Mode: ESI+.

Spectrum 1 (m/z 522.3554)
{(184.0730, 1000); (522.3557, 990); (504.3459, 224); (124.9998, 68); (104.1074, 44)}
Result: Lipid: LPC 18:1 (C26H52NO7P, [M+H]+). RT = 107 s.
Fragment ions: 104.1074 C5H14NO+; 124.9998 C2H6O4P+; 184.0730 C5H15NO4P+; 504.3459 C26H51NO6P+; 522.3557 C26H53NO7P+ precursor

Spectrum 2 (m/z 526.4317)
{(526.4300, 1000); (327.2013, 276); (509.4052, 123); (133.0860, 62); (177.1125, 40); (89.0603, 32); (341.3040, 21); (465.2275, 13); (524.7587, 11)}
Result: Likely formula C27H56O8 ([M+NH4]+, ion C27H60NO8+). Likely class: Organooxygen compounds. RT = 119 s.
Fragment ions: 327.2013 C14H31O8+; 509.4052 C27H57O8+; 526.4300 C27H60NO8+ precursor

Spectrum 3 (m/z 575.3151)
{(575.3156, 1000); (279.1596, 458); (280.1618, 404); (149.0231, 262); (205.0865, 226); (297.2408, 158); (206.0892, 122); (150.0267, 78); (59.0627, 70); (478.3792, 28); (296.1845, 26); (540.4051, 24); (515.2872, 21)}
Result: Not annotated. RT = 120 s

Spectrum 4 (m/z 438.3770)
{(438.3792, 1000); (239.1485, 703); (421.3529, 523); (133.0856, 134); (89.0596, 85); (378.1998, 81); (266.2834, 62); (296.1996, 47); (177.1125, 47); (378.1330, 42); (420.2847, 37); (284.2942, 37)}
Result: Likely formula C23H48O6 ([M+NH4]+, ion C23H52NO6+). Likely class: Organooxygen compounds. RT = 130 s.
Ranked candidates for C23H48O6 [M+NH4]+: 2-[2-[2-[2-(2-tridecoxyethoxy)ethoxy]ethoxy]ethoxy]ethanol, CCCCCCCCCCCCCOCCOCCOCCOCCOCCO 0.20; CCCCCCCCCCCC(C)OCCOCCOCCOCCOCCO (in silico) 0.08; CC(C)CC(C)CCCC(C)CCOCCOCCOCCOCCOCCO 0.03; other 0.69
Fragment ions: 239.1485 C10H23O6+; 421.3529 C23H49O6+; 438.3792 C23H52NO6+ precursor

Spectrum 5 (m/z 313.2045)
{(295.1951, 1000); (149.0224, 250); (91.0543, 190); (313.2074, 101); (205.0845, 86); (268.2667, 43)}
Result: No annotation. RT = 136 s

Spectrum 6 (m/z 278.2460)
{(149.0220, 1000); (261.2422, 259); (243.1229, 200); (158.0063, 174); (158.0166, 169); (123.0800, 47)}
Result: Unassigned. RT = 151 s

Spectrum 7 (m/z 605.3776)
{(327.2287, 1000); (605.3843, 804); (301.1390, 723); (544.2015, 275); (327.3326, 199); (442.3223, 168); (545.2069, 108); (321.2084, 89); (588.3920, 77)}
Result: No annotation. RT = 157 s

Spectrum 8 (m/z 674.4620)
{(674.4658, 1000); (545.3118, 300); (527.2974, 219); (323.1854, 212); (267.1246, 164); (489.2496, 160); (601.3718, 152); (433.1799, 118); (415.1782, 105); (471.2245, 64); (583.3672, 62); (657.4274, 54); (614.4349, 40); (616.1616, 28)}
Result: Unassigned. RT = 158 s

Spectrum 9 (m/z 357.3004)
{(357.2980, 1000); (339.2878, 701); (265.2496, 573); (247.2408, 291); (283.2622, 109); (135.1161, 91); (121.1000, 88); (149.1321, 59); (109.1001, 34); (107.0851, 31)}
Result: [M+H]+ of MG 18:1, C21H40O4; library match, given at the level the spectrum supports. RT = 168 s.
Fragment ions: 107.0851 C8H11+; 109.1001 C8H13+; 121.1000 C9H13+; 135.1161 C10H15+; 149.1321 C11H17+; 247.2408 C18H31+; 283.2622 C18H35O2+; 339.2878 C21H39O3+; 357.2980 C21H41O4+ precursor

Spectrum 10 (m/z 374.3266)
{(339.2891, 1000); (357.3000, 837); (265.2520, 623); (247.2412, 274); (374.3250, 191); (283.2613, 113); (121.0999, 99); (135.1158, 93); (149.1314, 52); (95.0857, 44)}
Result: Lipid MG 18:1 (C21H40O4, [M+NH4]+); chains and positions are not fixed. RT = 169 s.
Fragment ions: 95.0857 C7H11+; 135.1158 C10H15+; 149.1314 C11H17+; 247.2412 C18H31+; 265.2520 C18H33O+; 283.2613 C18H35O2+; 339.2891 C21H39O3+; 357.3000 C21H41O4+; 374.3250 C21H44NO4+ precursor

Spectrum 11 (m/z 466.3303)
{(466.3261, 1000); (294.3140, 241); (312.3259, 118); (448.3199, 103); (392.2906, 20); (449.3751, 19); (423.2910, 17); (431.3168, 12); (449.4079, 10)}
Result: Likely formula C23H48NO6P ([M+H]+, ion C23H49NO6P+). Likely class: Glycerophospholipids. RT = 176 s.
Fragment ions: 294.3140 C20H40N+; 312.3259 C20H42NO+; 392.2906 C20H43NO4P+; 448.3199 C23H47NO5P+; 466.3261 C23H49NO6P+ precursor

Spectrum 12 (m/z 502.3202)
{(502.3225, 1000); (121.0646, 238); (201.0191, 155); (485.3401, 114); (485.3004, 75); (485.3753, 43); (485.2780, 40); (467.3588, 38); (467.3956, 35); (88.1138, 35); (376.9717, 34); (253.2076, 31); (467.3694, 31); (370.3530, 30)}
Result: Unassigned. RT = 177 s

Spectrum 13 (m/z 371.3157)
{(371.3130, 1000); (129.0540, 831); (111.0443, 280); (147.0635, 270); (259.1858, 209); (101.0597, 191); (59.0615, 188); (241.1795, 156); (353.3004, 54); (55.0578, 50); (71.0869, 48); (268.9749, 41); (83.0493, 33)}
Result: Ion formula C22H43O4+; adduct and structure open. Another ion of the same compound would help confirm this. RT = 219 s.
Fragment ions: 83.0493 C5H7O+; 101.0597 C5H9O2+; 111.0443 C6H7O2+; 129.0540 C6H9O3+; 241.1795 C14H25O3+; 371.3130 C22H43O4+ precursor

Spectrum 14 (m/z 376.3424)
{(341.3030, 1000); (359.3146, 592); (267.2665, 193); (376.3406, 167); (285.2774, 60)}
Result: Likely formula C21H42O4 ([M+NH4]+, ion C21H46NO4+). Likely class: Glycerolipids. RT = 224 s.
Fragment ions: 267.2665 C18H35O+; 285.2774 C18H37O2+; 341.3030 C21H41O3+; 359.3146 C21H43O4+; 376.3406 C21H46NO4+ precursor

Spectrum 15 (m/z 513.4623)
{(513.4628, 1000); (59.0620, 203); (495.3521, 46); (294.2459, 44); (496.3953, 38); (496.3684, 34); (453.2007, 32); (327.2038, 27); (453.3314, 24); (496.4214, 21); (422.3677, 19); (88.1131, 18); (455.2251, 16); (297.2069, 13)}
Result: No annotation. RT = 225 s

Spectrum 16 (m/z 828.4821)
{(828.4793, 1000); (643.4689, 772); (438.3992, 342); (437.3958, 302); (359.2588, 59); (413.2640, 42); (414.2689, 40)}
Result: [M+H]+ of PS 40:10, C46H70NO10P (rule-based lipid annotation). Sum composition; the individual chains are not resolved. RT = 244 s.
Fragment ions: 359.2588 C23H35O3+; 413.2640 C19H42O7P+; 437.3958 C28H53O3+; 828.4793 C46H71NO10P+ precursor

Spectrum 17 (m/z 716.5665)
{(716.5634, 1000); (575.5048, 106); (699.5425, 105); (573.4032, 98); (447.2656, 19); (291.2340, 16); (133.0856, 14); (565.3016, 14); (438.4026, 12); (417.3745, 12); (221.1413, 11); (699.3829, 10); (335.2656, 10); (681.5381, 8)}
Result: Not annotated. RT = 259 s

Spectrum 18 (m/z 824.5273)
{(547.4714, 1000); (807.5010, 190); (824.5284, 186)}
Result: Likely formula C41H75O13P ([M+NH4]+, ion C41H79NO13P+). RT = 267 s.
Fragment ions: 547.4714 C35H63O4+; 807.5010 C41H76O13P+; 824.5284 C41H79NO13P+ precursor

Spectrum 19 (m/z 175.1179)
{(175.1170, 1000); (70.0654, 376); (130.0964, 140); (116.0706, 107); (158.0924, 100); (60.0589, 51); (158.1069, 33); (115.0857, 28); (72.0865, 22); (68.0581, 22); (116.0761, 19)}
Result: C6H14N4O2, seen as [M+H]+. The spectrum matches Arginine, N=C(N)NCCCC(N)C(=O)O (MSI level 2). No standard was run, so an isomer is possible. Belongs to Organic acids and derivatives > Carboxylic acids and derivatives. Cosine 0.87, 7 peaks. RT = 270 s.
Fragment ions: 70.0654 C4H8N+; 115.0857 C5H11N2O+; 116.0706 C5H10NO2+ (piece *CCCC(N)C(=O)O); 130.0964 C5H12N3O+; 158.0924 C6H12N3O2+; 175.1170 C6H15N4O2+ precursor

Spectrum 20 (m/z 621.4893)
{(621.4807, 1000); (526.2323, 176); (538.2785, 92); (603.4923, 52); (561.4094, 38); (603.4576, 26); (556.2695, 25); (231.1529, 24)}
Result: No annotation. RT = 271 s

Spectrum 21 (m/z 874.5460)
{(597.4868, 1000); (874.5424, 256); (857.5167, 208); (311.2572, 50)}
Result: Likely formula C45H77O13P ([M+NH4]+, ion C45H81NO13P+). Likely class: Glycerophospholipids. RT = 282 s.
Fragment ions: 311.2572 C19H35O3+; 857.5167 C45H78O13P+; 874.5424 C45H81NO13P+ precursor

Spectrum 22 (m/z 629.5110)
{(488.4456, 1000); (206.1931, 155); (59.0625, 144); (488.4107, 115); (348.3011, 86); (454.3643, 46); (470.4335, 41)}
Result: No confident match or formula. RT = 284 s

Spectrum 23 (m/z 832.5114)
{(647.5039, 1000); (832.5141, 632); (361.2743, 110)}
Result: PS 40:8, C46H74NO10P, [M+H]+; phosphatidylserine by its class-specific fragments. Sum composition; the individual chains are not resolved. RT = 290 s.
Fragment ions: 361.2743 C23H37O3+; 832.5141 C46H75NO10P+ precursor

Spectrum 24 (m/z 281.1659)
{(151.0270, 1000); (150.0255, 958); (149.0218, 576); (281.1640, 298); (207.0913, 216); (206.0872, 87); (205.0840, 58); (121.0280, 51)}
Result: Unassigned. RT = 291 s

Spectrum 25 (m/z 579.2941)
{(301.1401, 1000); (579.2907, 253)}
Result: Ion formula C32H44NaO8+; adduct and structure open. RT = 292 s.
Fragment ions: 301.1401 C16H22NaO4+; 579.2907 C32H44NaO8+ precursor

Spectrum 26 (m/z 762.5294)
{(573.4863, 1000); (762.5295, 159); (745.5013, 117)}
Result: Likely formula C40H73O10P ([M+NH4]+, ion C40H77NO10P+). Likely class: Glycerophospholipids. RT = 292 s.
Fragment ions: 573.4863 C37H65O4+; 745.5013 C40H74O10P+; 762.5295 C40H77NO10P+ precursor

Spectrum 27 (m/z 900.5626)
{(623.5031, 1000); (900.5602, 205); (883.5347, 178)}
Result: Likely formula C47H79O13P ([M+NH4]+, ion C47H83NO13P+). Likely class: Glycerophospholipids. RT = 292 s.
Fragment ions: 883.5347 C47H80O13P+; 900.5602 C47H83NO13P+ precursor

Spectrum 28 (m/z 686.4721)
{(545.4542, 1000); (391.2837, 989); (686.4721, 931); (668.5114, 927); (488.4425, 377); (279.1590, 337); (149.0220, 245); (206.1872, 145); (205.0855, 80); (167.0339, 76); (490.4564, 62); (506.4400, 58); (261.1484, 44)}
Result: Level 3: PE 32:3 | C37H68NO8P | [M+H]+. RT = 302 s.
Fragment ions: 167.0339 C8H7O4+; 205.0855 C12H13O3+; 261.1484 C16H21O3+; 279.1590 C16H23O4+; 391.2837 C24H39O4+; 545.4542 C35H61O4+; 686.4721 C37H69NO8P+ precursor

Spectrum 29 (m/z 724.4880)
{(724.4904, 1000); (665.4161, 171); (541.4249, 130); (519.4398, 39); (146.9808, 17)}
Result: Likely formula C38H72NO8P ([M+Na]+, ion C38H72NNaO8P+). RT = 305 s.
Fragment ions: 146.9808 C2H5NaO4P+; 665.4161 C35H63NaO8P+; 724.4904 C38H72NNaO8P+ precursor

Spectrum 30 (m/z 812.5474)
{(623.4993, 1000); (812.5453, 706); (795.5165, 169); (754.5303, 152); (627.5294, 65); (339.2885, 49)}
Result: [M+NH4]+ of PG 38:6, C44H75O10P (rule-based lipid annotation). Only the total of carbons and double bonds is known. RT = 310 s.
Fragment ions: 339.2885 C21H39O3+; 795.5165 C44H76O10P+; 812.5453 C44H79NO10P+ precursor

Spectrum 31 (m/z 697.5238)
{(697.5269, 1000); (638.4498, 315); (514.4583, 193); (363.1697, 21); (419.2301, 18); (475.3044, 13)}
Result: Lipid SM 32:1;O2 (C37H75N2O6P, [M+Na]+); chains and positions are not fixed. RT = 320 s.
Fragment ions: 638.4498 C34H66NNaO6P+; 697.5269 C37H75N2NaO6P+ precursor

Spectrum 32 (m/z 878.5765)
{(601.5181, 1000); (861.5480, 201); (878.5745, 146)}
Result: Likely formula C45H81O13P ([M+NH4]+, ion C45H85NO13P+). Likely class: Glycerophospholipids. RT = 320 s.
Fragment ions: 601.5181 C39H69O4+; 861.5480 C45H82O13P+; 878.5745 C45H85NO13P+ precursor

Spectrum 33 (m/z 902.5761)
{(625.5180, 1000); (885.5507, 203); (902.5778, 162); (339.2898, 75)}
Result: Likely formula C47H81O13P ([M+NH4]+, ion C47H85NO13P+). Likely class: Glycerophospholipids. RT = 320 s.
Fragment ions: 339.2898 C21H39O3+; 885.5507 C47H82O13P+; 902.5778 C47H85NO13P+ precursor

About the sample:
Organism: Aedes albopictus
Method: QTOF positive mode
Time: 11 days post-oviposition
Material: eggs
Treatment: short day photoperiod (8h light:16h dark), diapause
Dataset: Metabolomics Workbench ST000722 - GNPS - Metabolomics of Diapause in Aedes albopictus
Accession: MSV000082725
